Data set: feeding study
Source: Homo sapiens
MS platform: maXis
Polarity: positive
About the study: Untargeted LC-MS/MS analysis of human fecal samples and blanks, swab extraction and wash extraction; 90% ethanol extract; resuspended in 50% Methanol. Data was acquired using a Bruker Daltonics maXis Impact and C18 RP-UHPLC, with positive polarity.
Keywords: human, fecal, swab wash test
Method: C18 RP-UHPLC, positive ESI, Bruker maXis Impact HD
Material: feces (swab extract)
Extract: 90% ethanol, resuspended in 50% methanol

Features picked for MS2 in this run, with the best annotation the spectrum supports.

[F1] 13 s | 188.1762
strong (>30%): 100.076 [C5H10NO+ (C4H12N2 lost)] 84.081 [C5H10N+] 72.082 [C4H10N+]
medium (5-30%): 130.086 144.138 101.080 171.148 [C9H19N2O+ (NH3 lost)]
weak (<5%): 112.112 [C7H14N+ (C2H8N2O lost)] 114.093 [C6H12NO+ (C3H10N2 lost)] 67.055
Assignment: [M+H]+ of C9H21N3O. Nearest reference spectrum N1-Acetylspermidine, CC(=O)NCCCNCCCCN; the fit is partial, so an isomer is as likely. Belongs to Organic acids and derivatives > Carboximidic acids and derivatives.

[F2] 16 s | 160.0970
strong (>30%): 160.097 [precursor]
medium (5-30%): 88.076 [C4H10NO+ (C3H4O2 lost)] 102.055 [C4H8NO2+ (C3H6O lost)]
weak (<5%): 100.076 [C5H10NO+ (C2H4O2 lost)] 82.066 [C5H8N+ (C2H6O3 lost)] 101.060 [C5H9O2+ (C2H5NO lost)] 83.050 [C5H7O+ (C2H7NO2 lost)] 70.067 114.091 [C6H12NO+ (CH2O2 lost)] 158.118
Assignment: C7H14NO3+; most likely C7H13NO3 as [M+H]+. No structure assigned.

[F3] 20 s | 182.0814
strong (>30%): 91.055 [C7H7+ benzyl/tropylium] 119.049 [C8H7O+ (CH5NO2 lost)] 136.076 [C8H10NO+ tyrosine immonium] 95.050 [C6H7O+ (C3H5NO2 lost)] 123.044
medium (5-30%): 107.050 [C7H7O+ hydroxybenzyl] 118.065 [C8H8N+ (CH2O2 + H2O lost)] 147.044 [C9H7O2+ (H2O + NH3 lost)] 92.059 77.039 [C6H5+ phenyl]
Assignment: Neutral formula C9H11NO3 ([M+H]+); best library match Tyrosine, SMILES NC(Cc1ccc(O)cc1)C(=O)O. Belongs to Organic acids and derivatives > Carboxylic acids and derivatives.

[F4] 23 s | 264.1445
strong (>30%): 200.128 [C10H18NO3+ (CH2O2 + H2O lost)]
medium (5-30%): 182.118 [C10H16NO2+ (CH6O4 lost)] 131.058 228.122 [C11H18NO4+ (2 H2O lost)] 86.097 [C5H12N+] 87.032 128.107 [C7H14NO+] 246.135 [C11H20NO5+ (H2O lost)] 201.131 136.062
Assignment: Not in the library, but it fragments like a known compound (CC(C)(C)C(N)C(=O)OCC(=O)C(O)C(O)C(O)CO) offset by -30.0106 = -CH2O. (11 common, 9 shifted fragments) That gives C11H21NO6 ([M+H]+). The formula is firmer than the structure.

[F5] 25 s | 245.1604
strong (>30%): 158.093 [C6H12N3O2+ (C4H9NO lost)] 186.111 116.071 [C5H10NO2+] 175.119 [C6H15N4O2+ (C4H6O lost)]
medium (5-30%): 130.098 [C5H12N3O+] 245.161 [precursor] 200.130 112.087 [C5H10N3+] 100.076 [C5H10NO+] 115.087 [C5H11N2O+]
Assignment: Formula C10H20N4O3, ion [M+H]+. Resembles C4:0 N-Acyl Arginine (CCCC(=O)NC(CCCN=C(N)N)C(=O)O) but not peak for peak; possibly an isomer.

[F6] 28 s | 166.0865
strong (>30%): 120.081 [C8H10N+ phenylalanine immonium] 103.055 [C8H7+ (CH5NO2 lost)]
medium (5-30%): 91.055 [C7H7+ benzyl/tropylium] 121.084 93.071 [C7H9+ (C2H3NO2 lost)] 104.058 77.039
weak (<5%): 79.055 [C6H7+ (C3H5NO2 lost)] 105.045 118.065 [C8H8N+ (CH4O2 lost)]
Assignment: Putatively Phenylalanine (C9H11NO2, [M+H]+): NC(Cc1ccccc1)C(=O)O. Compound class: Organic acids and derivatives > Carboxylic acids and derivatives.

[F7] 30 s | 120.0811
strong (>30%): 103.055 [C8H7+ (NH3 lost)] 77.040 [C6H5+ (C2H5N lost)] 91.054 [C7H7+ (CH3N lost)]
medium (5-30%): 105.045 104.057 95.050 120.080 [precursor] 118.066 102.048 78.042
Assignment: Ion formula C8H10N+; adduct and structure open.

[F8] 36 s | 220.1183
strong (>30%): 124.076 [C7H10NO+ (C2H8O4 lost)] 98.024 [C4H4NO2+] 95.050 [C6H7O+] 90.056 [C3H8NO2+]
medium (5-30%): 86.096 [C5H12N+] 142.086 [C7H12NO2+ (C2H6O3 lost)] 202.107 [C9H16NO4+ (H2O lost)] 70.029 [C3H4NO+] 67.055 [C5H7+] 96.081 [C6H10N+]
Assignment: Formula C9H17NO5, ion [M+H]+. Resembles pantothenic acid (CC(C)(CO)C(O)C(=O)NCCC(=O)O) but not peak for peak; possibly an isomer. Compound class: Organic oxygen compounds / Organooxygen compounds.

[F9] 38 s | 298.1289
strong (>30%): 234.113 [C13H16NO3+ (CH2O2 + H2O lost)] 262.108 [C14H16NO4+ (2 H2O lost)] 132.081 [C9H10N+] 120.081 [C8H10N+]
medium (5-30%): 100.075 [C5H10NO+] 131.059 91.055 [C7H7+] 105.070 [C8H9+] 123.080 103.055 [C8H7+]
Assignment: C14H20NO6+; most likely C14H19NO6 as [M+H]+. No structure assigned. Likely class: Carboxylic acids and derivatives.
Chance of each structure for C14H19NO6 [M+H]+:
O=C(O)C(Cc1ccccc1)NCC1(O)OCC(O)C1O (0.28)
O=CC(NC(Cc1ccccc1)C(=O)O)C(O)C(O)CO (in silico) (0.05)
O=C(O)C(Cc1ccccc1)N=CC(O)C(O)C(O)CO (in silico) (0.03)
none of these (0.64)

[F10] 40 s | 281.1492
strong (>30%): 136.076 [C8H10NO+]
medium (5-30%): 91.055 [C7H7+] 119.050 [C8H7O+] 123.080 137.078 116.072 [C5H10NO2+] 281.148 [precursor] 120.081
weak (<5%): 122.072 72.081 [C4H10N+]
Assignment: Tentative: Tyrosyl-Valine (C14H20N2O4, [M+H]+), CC(C)C(NC(=O)C(N)Cc1ccc(O)cc1)C(=O)O, or a close isomer. Compound class: Organic acids and derivatives / Carboxylic acids and derivatives.

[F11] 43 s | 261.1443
strong (>30%): 84.045 [C4H6NO+] 86.097 [C5H12N+] 132.102 [C6H14NO2+]
medium (5-30%): 197.128 [C10H17N2O2+ (CH2O2 + H2O lost)] 102.055 [C4H8NO2+] 109.066 [C7H9O+] 123.081 243.135 [C11H19N2O4+ (H2O lost)] 84.081 [C5H10N+] 85.047
Assignment: C11H21N2O5+; most likely C11H20N2O5 as [M+H]+. No structure assigned. Likely class: Carboxylic acids and derivatives.
Chance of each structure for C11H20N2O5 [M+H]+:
Glu-Leu, CC(C)CC(NC(=O)C(N)CCC(=O)O)C(=O)O (0.50)
glutamylisoleucine, CCC(C)C(NC(=O)C(N)CCC(=O)O)C(=O)O (0.04)
none of these (0.46)

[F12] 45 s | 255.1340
strong (>30%): 148.112 [C10H14N+]
medium (5-30%): 175.123 [C11H15N2+ (CH4O4 lost)] 133.089 158.096 [C11H12N+ (CH7NO4 lost)] 84.082 [C5H10N+] 120.081 [C8H10N+] 149.115 146.096 [C10H12N+] 94.065 [C6H8N+] 176.109 [C11H14NO+ (CH5NO3 lost)]
Assignment: C12H19N2O4+; most likely C12H18N2O4 as [M+H]+. No structure assigned.
Chance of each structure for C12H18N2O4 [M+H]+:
pyrraline, NC(CCCCn1c(C=O)ccc1CO)C(=O)O (0.30)
none of these (0.70)

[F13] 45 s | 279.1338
strong (>30%): 136.076 [C8H10NO+] 116.070 [C5H10NO2+]
medium (5-30%): 119.049 [C8H7O+] 91.054 [C7H7+] 70.066 [C4H8N+] 132.064
weak (<5%): 105.071 120.083 131.003 114.054 [C5H8NO2+]
Assignment: C14H18N2O4, [M+H]+: tyrosyl-proline or an isomer (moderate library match). NC(Cc1ccc(O)cc1)C(=O)N1CCCC1C(=O)O. Belongs to Organic acids and derivatives / Carboxylic acids and derivatives.

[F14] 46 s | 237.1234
strong (>30%): 148.112 [C10H14N+ (C2H3NO3 lost)]
medium (5-30%): 133.089 120.082 [C8H10N+] 175.124 [C11H15N2+ (CH2O3 lost)] 84.082 [C5H10N+] 143.073 94.067 123.081 158.096 [C11H12N+ (CH5NO3 lost)] 149.115
Assignment: Ion formula C12H17N2O3+; adduct and structure open.

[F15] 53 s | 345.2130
strong (>30%): 183.112 [C9H15N2O2+] 182.129 [C9H16N3O+]
medium (5-30%): 138.091 [C8H12NO+] 155.119 [C8H15N2O+] 189.085 250.143 84.045 [C4H6NO+] 132.103 [C6H14NO2+] 126.055 [C6H8NO2+] 129.067 [C5H9N2O2+]
Assignment: C15H29N4O5+; most likely C15H28N4O5 as [M+H]+. No structure assigned.
Chance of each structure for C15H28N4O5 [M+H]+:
Gln-Val-Val, CC(C)C(NC(=O)C(NC(=O)C(N)CCC(N)=O)C(C)C)C(=O)O (0.39)
none of these (0.61)

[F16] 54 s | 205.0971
strong (>30%): 118.066 [C8H8N+ (C3H5NO2 lost)] 146.060 [C9H8NO+ (C2H5NO lost)] 143.073 144.081 [C10H10N+ (CH3NO2 lost)]
medium (5-30%): 115.054 [C9H7+ (C2H6N2O2 lost)] 132.081 [C9H10N+ (C2H3NO2 lost)] 142.065 [C10H8N+ (CH5NO2 lost)] 130.066 [C9H8N+ indolylmethyl (quinolinium)] 170.061 [C11H8NO+ (H2O + NH3 lost)] 159.091 [C10H11N2+ tryptophan immonium]
Assignment: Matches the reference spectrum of Tryptophan. Formula C11H12N2O2, ion [M+H]+, structure NC(Cc1c[nH]c2ccccc12)C(=O)O. (Organoheterocyclic compounds > Indoles and derivatives)

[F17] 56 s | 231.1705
strong (>30%): 86.097 [C5H12N+] 72.081 [C4H10N+]
medium (5-30%): 116.072 87.100
weak (<5%): 70.066 [C4H8N+] 97.065 [C6H9O+] 95.084 111.082 138.107 93.071
Assignment: C11H23N2O3+; most likely C11H22N2O3 as [M+H]+. No structure assigned. Likely class: Carboxylic acids and derivatives.

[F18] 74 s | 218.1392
strong (>30%): 154.123 [C9H16NO+ (CH2O2 + H2O lost)]
medium (5-30%): 109.102 [C8H13+] 172.132 [C9H18NO2+ (CH2O2 lost)] 119.085 [C9H11+ (CH9NO4 lost)] 95.085 [C7H11+] 84.084 97.066 91.057 126.128 [C8H16N+ (C2H4O4 lost)] 136.113 [C9H14N+ (CH6O4 lost)]
Assignment: Ion formula C10H20NO4+; adduct and structure open. Likely class: Carboxylic acids and derivatives.

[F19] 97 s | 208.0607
strong (>30%): 162.055 [C9H8NO2+ (CH2O2 lost)] 144.045 [C9H6NO+ (CH2O2 + H2O lost)]
medium (5-30%): 134.061 [C8H8NO+ (C2H2O3 lost)] 116.050 [C8H6N+ (C2H4O4 lost)] 163.058 148.039 [C8H6NO2+ (C2H4O2 lost)] 92.051 [C6H6N+]
weak (<5%): 145.047 106.066 117.054
Assignment: C10H10NO4+; most likely C10H9NO4 as [M+H]+. No structure assigned. Likely class: Indoles and derivatives.
Chance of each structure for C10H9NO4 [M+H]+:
2-(7-hydroxy-2-oxo-1,3-dihydroindol-3-yl)acetic acid, O=C(O)CC1C(=O)Nc2c(O)cccc21 (0.14)
2-(6-hydroxy-2-oxo-1,3-dihydroindol-3-yl)acetic acid, O=C(O)CC1C(=O)Nc2cc(O)ccc21 (0.05)
2-(5-hydroxy-2-oxo-1,3-dihydroindol-3-yl)acetic acid, O=C(O)CC1C(=O)Nc2ccc(O)cc21 (in silico) (0.03)
none of these (0.78)

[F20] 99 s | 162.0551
strong (>30%): 116.050 [C8H6N+ (CH2O2 lost)] 144.045 [C9H6NO+ (H2O lost)] 162.056 [precursor] 89.039 [C7H5+ (C2H3NO2 lost)]
medium (5-30%): 134.060 [C8H8NO+ (CO lost)] 107.051 106.067 117.055 145.046
weak (<5%): 104.051
Assignment: Ion formula C9H8NO2+; adduct and structure open. Likely class: Quinolines and derivatives. Possibly formed in the source.
